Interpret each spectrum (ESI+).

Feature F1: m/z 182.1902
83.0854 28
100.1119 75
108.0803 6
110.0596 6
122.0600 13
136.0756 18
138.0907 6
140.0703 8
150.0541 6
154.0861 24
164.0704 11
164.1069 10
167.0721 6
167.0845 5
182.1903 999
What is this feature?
Ion formula C12H24N+; adduct and structure open. Eluted at 283 s.
Peaks:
83.0854 = C6H11+ loss of C6H13N
100.1119 = C6H14N+ loss of C6H10
182.1903 = precursor

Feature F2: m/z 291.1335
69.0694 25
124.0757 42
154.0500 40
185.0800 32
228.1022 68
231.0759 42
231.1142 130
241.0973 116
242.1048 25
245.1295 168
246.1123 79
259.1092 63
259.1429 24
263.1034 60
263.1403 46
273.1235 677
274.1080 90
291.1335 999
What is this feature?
Ion C15H19N2O4+, likely [M+H]+ of C15H18N2O4; structure open. Eluted at 297 s.
Peaks:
124.0757 = C7H10NO+
154.0500 = C7H8NO3+
185.0800 = C9H13O4+
228.1022 = C14H14NO2+ loss of CH5NO2
231.0759 = C12H11N2O3+ loss of C3H8O
241.0973 = C14H13N2O2+ loss of CH6O2
246.1123 = C14H16NO3+ loss of CH3NO
263.1034 = C13H15N2O4+ loss of C2H4
273.1235 = C15H17N2O3+ loss of H2O
274.1080 = C15H16NO4+ loss of NH3
291.1335 = precursor
Chance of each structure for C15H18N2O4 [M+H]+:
11-Demethyltomaymycin, CC=C1CC2C(O)Nc3cc(O)c(OC)cc3C(=O)N2C1 0.07
Limazepine B1, CCC1=CN2C(=O)c3ccc(OC)c(O)c3NC(O)C2C1 0.06
C=C1CC2C(O)Nc3cc(OC)c(OC)cc3C(=O)N2C1 0.04
other 0.83

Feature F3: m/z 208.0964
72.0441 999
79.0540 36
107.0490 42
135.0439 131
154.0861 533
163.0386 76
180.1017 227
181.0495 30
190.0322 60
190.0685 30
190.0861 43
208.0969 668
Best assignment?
Ion formula C11H14NO3+; adduct and structure open. Eluted at 213 s.
Peaks:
72.0441 = C3H6NO+
107.0490 = C7H7O+
135.0439 = C8H7O2+ loss of C3H7NO
154.0861 = C8H12NO2+ loss of C3H2O
163.0386 = C9H7O3+ loss of C2H7N
180.1017 = C10H14NO2+ loss of CO
190.0861 = C11H12NO2+ loss of H2O
208.0969 = precursor

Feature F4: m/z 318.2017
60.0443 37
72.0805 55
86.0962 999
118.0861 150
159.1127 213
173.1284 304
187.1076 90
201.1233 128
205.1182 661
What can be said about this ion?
Ion C14H28N3O5+, likely [M+H]+ of C14H27N3O5; structure open. Class: Polypeptides. Eluted at 215 s.
Peaks:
72.0805 = C4H10N+
86.0962 = C5H12N+
118.0861 = C5H12NO2+
159.1127 = C7H15N2O2+
173.1284 = C8H17N2O2+
187.1076 = C8H15N2O3+
201.1233 = C9H17N2O3+
205.1182 = C8H17N2O4+
Chance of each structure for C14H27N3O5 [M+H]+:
Ile-Ser-Val, CCC(C)C(N)C(=O)NC(CO)C(=O)NC(C(=O)O)C(C)C 0.44
other 0.56

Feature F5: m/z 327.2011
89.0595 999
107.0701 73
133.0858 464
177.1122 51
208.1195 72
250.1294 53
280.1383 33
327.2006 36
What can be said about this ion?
heptaethylene glycol, OCCOCCOCCOCCOCCOCCOCCO; C14H30O8, [M+H]+. No standard was run. Class: Organooxygen compounds. Eluted at 272 s.
Peaks:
89.0595 = C4H9O2+
107.0701 = C4H11O3+
133.0858 = C6H13O3+
177.1122 = C8H17O4+
327.2006 = precursor
Chance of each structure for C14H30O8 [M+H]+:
heptaethylene glycol, OCCOCCOCCOCCOCCOCCOCCO 0.90
other 0.10

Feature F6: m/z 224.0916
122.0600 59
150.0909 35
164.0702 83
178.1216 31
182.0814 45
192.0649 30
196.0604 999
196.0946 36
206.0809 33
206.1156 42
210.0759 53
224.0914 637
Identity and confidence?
Ion formula C11H14NO4+; adduct and structure open. Eluted at 304 s.
Peaks:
122.0600 = C7H8NO+
164.0702 = C9H10NO2+ loss of C2H4O2
182.0814 = C9H12NO3+ loss of C2H2O
196.0604 = C9H10NO4+ loss of C2H4
210.0759 = C10H12NO4+ loss of CH2
224.0914 = precursor

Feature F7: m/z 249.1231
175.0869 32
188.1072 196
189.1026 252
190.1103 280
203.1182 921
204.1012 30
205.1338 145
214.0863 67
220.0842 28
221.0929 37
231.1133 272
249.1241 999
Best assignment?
Ion C13H17N2O3+, likely [M+H]+ of C13H16N2O3; structure open. Eluted at 232 s.
Peaks:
188.1072 = C12H14NO+ loss of CH3NO2
189.1026 = C11H13N2O+ loss of C2H4O2
190.1103 = C11H14N2O+•
203.1182 = C12H15N2O+ loss of CH2O2
205.1338 = C12H17N2O+ loss of CO2
214.0863 = C13H12NO2+ loss of H2O + NH3
231.1133 = C13H15N2O2+ loss of H2O
249.1241 = precursor

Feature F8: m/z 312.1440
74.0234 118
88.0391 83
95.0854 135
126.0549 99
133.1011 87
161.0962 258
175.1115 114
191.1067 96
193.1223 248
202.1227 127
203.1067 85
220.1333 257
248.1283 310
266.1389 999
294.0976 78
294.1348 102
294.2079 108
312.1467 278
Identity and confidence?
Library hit: 3-Pyrrolidineacetic acid, 2-carboxy-4-[(1Z,3E,5R)-5-carboxy-1-methyl-1,3-hexadien-1-yl]-, (2S,3S,4S)-; C15H21NO6; [M+H]+; CC(=CC=CC(C)C(=O)O)C1CNC(C(=O)O)C1CC(=O)O. Eluted at 262 s.
Peaks:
74.0234 = C2H4NO2+
88.0391 = C3H6NO2+
95.0854 = C7H11+
126.0549 = C6H8NO2+
133.1011 = C10H13+
161.0962 = C11H13O+
175.1115 = C12H15O+
191.1067 = C12H15O2+
193.1223 = C12H17O2+
202.1227 = C13H16NO+
203.1067 = C13H15O2+
220.1333 = C13H18NO2+ loss of C2H4O4
248.1283 = C14H18NO3+ loss of CH2O2 + H2O
266.1389 = C14H20NO4+ loss of CH2O2
312.1467 = precursor

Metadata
Source given for the study: environmental samples
Acquired on: Q Exactive
Preparation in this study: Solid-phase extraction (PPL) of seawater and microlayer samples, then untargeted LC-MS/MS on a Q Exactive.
Material: total organic matter
Extract: solid-phase extraction (PPL)
Setting: seaspray mesocosm
Data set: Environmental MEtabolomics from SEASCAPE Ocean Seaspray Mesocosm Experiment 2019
